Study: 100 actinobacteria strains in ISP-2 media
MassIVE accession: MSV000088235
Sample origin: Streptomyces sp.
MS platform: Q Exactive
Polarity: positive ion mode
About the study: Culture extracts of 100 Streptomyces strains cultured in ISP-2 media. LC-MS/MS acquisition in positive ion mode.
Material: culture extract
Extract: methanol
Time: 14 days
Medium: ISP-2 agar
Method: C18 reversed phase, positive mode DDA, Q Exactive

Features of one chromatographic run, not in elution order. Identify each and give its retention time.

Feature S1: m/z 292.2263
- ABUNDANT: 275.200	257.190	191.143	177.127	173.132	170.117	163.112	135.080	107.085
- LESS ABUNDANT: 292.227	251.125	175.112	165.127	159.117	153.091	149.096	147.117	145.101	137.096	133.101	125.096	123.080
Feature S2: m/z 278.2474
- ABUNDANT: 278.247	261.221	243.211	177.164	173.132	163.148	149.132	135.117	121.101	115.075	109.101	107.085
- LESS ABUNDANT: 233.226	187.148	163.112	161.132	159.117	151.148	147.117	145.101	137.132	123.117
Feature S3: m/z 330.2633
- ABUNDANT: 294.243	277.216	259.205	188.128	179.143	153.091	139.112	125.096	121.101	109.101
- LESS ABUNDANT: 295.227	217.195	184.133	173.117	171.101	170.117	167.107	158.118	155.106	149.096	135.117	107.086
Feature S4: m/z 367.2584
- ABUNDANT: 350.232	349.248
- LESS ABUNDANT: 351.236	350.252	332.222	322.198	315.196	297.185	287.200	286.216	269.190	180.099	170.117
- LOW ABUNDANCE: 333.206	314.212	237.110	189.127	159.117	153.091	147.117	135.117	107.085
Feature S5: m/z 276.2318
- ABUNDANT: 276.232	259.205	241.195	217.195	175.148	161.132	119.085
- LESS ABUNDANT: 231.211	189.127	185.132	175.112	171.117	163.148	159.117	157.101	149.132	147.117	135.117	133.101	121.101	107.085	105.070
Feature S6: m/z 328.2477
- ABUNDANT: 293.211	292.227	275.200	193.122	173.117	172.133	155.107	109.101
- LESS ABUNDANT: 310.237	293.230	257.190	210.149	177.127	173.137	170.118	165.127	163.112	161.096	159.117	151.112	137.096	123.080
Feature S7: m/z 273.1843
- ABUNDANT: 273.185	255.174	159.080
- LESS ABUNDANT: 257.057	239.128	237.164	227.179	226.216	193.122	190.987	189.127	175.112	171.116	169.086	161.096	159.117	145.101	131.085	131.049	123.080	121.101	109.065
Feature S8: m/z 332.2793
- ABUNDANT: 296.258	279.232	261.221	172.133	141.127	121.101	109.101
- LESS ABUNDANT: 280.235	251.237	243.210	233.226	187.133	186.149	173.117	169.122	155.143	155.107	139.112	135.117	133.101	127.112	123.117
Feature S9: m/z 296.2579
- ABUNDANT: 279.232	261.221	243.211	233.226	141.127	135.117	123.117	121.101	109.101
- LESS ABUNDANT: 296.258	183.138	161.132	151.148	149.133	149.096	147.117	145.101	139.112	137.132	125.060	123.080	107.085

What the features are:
S1 (292.2263): Ion formula C18H30NO2+; adduct and structure open. It comes off at 317 s.
Peak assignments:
- 292.227: precursor
- 275.200: C18H27O2+ (loss of NH3)
- 257.190: C18H25O+ (loss of H2O + NH3)
- 191.143: C13H19O+
- 177.127: C12H17O+
- 175.112: C12H15O+
- 173.132: C13H17+
- 170.117: C9H16NO2+
- 165.127: C11H17O+
- 163.112: C11H15O+
- 159.117: C12H15+
- 153.091: C9H13O2+
- 149.096: C10H13O+
- 147.117: C11H15+
- 145.101: C11H13+
- 135.080: C9H11O+
- 125.096: C8H13O+
- 107.085: C8H11+
S2 (278.2474): Ion formula C18H32NO+; adduct and structure open. It comes off at 329 s.
Peak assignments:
- 278.247: precursor
- 261.221: C18H29O+ (loss of NH3)
- 243.211: C18H27+ (loss of H2O + NH3)
- 233.226: C17H29+ (loss of CH3NO)
- 177.164: C13H21+
- 163.148: C12H19+
- 163.112: C11H15O+
- 161.132: C12H17+
- 151.148: C11H19+
- 149.132: C11H17+
- 147.117: C11H15+
- 145.101: C11H13+
- 137.132: C10H17+
- 109.101: C8H13+
- 107.085: C8H11+
S3 (330.2633): Ion formula C18H36NO4+; adduct and structure open. It comes off at 320 s.
Peak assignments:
- 295.227: C18H31O3+ (loss of H2O + NH3)
- 294.243: C18H32NO2+ (loss of 2 H2O)
- 277.216: C18H29O2+ (loss of 2 H2O + NH3)
- 259.205: C18H27O+ (loss of H9NO3)
- 217.195: C16H25+
- 188.128: C9H18NO3+
- 184.133: C10H18NO2+
- 179.143: C12H19O+
- 173.117: C9H17O3+
- 171.101: C9H15O3+
- 170.117: C9H16NO2+
- 167.107: C10H15O2+
- 158.118: C8H16NO2+
- 155.106: C9H15O2+
- 153.091: C9H13O2+
- 149.096: C10H13O+
- 139.112: C9H15O+
- 125.096: C8H13O+
- 109.101: C8H13+
- 107.086: C8H11+
S4 (367.2584): Ion formula C20H35N2O4+; adduct and structure open. It comes off at 272 s.
Peak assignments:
- 350.232: C20H32NO4+ (loss of NH3)
- 349.248: C20H33N2O3+ (loss of H2O)
- 332.222: C20H30NO3+ (loss of H2O + NH3)
- 314.212: C20H28NO2+ (loss of 2 H2O + NH3)
- 287.200: C19H27O2+ (loss of CH8N2O2)
- 286.216: C19H28NO+ (loss of CH7NO3)
- 269.190: C19H25O+ (loss of CH10N2O3)
- 189.127: C13H17O+
- 170.117: C9H16NO2+
- 153.091: C9H13O2+
- 107.085: C8H11+
S5 (276.2318): Ion formula C18H30NO+; adduct and structure open. (p = 0.98). It comes off at 323 s.
Peak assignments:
- 276.232: precursor
- 259.205: C18H27O+ (loss of NH3)
- 241.195: C18H25+ (loss of H2O + NH3)
- 231.211: C17H27+ (loss of CH3NO)
- 217.195: C16H25+ (loss of C2H5NO)
- 189.127: C13H17O+ (loss of C5H13N)
- 175.148: C13H19+
- 175.112: C12H15O+
- 163.148: C12H19+
- 161.132: C12H17+
- 159.117: C12H15+
- 149.132: C11H17+
- 147.117: C11H15+
- 119.085: C9H11+
- 107.085: C8H11+
- 105.070: C8H9+
S6 (328.2477): Ion formula C18H34NO4+; adduct and structure open. (p = 1.00). It comes off at 279 s.
Peak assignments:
- 310.237: C18H32NO3+ (loss of H2O)
- 293.211: C18H29O3+ (loss of H2O + NH3)
- 292.227: C18H30NO2+ (loss of 2 H2O)
- 275.200: C18H27O2+ (loss of 2 H2O + NH3)
- 257.190: C18H25O+ (loss of H9NO3)
- 210.149: C12H20NO2+
- 177.127: C12H17O+
- 173.117: C9H17O3+
- 172.133: C9H18NO2+
- 170.118: C9H16NO2+
- 165.127: C11H17O+
- 163.112: C11H15O+
- 161.096: C11H13O+
- 159.117: C12H15+
- 155.107: C9H15O2+
- 151.112: C10H15O+
- 109.101: C8H13+
S7 (273.1843): Ion formula C18H25O2+; adduct and structure open. (p = 1.00). It comes off at 272 s.
Peak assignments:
- 273.185: precursor
- 255.174: C18H23O+ (loss of H2O)
- 237.164: C18H21+ (loss of 2 H2O)
- 227.179: C17H23+ (loss of CH2O2)
- 193.122: C12H17O2+ (loss of C6H8)
- 189.127: C13H17O+ (loss of C5H8O)
- 175.112: C12H15O+ (loss of C6H10O)
- 171.116: C13H15+
- 161.096: C11H13O+
- 159.117: C12H15+
- 159.080: C11H11O+
- 145.101: C11H13+
- 131.085: C10H11+
- 131.049: C9H7O+
- 109.065: C7H9O+
S8 (332.2793): Ion formula C18H38NO4+; adduct and structure open. (p = 1.00). It comes off at 316 s.
Peak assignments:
- 296.258: C18H34NO2+ (loss of 2 H2O)
- 279.232: C18H31O2+ (loss of 2 H2O + NH3)
- 261.221: C18H29O+ (loss of H9NO3)
- 251.237: C17H31O+ (loss of CH7NO3)
- 243.210: C18H27+ (loss of H11NO4)
- 233.226: C17H29+ (loss of CH9NO4)
- 187.133: C10H19O3+
- 186.149: C10H20NO2+
- 173.117: C9H17O3+
- 172.133: C9H18NO2+
- 169.122: C10H17O2+
- 155.143: C10H19O+
- 155.107: C9H15O2+
- 141.127: C9H17O+
- 139.112: C9H15O+
- 127.112: C8H15O+
- 109.101: C8H13+
S9 (296.2579): Ion formula C18H34NO2+; adduct and structure open. It comes off at 341 s.
Peak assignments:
- 296.258: precursor
- 279.232: C18H31O2+ (loss of NH3)
- 261.221: C18H29O+ (loss of H2O + NH3)
- 243.211: C18H27+ (loss of 2 H2O + NH3)
- 233.226: C17H29+ (loss of CH5NO2)
- 183.138: C11H19O2+
- 161.132: C12H17+
- 151.148: C11H19+
- 149.133: C11H17+
- 149.096: C10H13O+
- 147.117: C11H15+
- 145.101: C11H13+
- 141.127: C9H17O+
- 139.112: C9H15O+
- 137.132: C10H17+
- 125.060: C7H9O2+
- 109.101: C8H13+
- 107.085: C8H11+
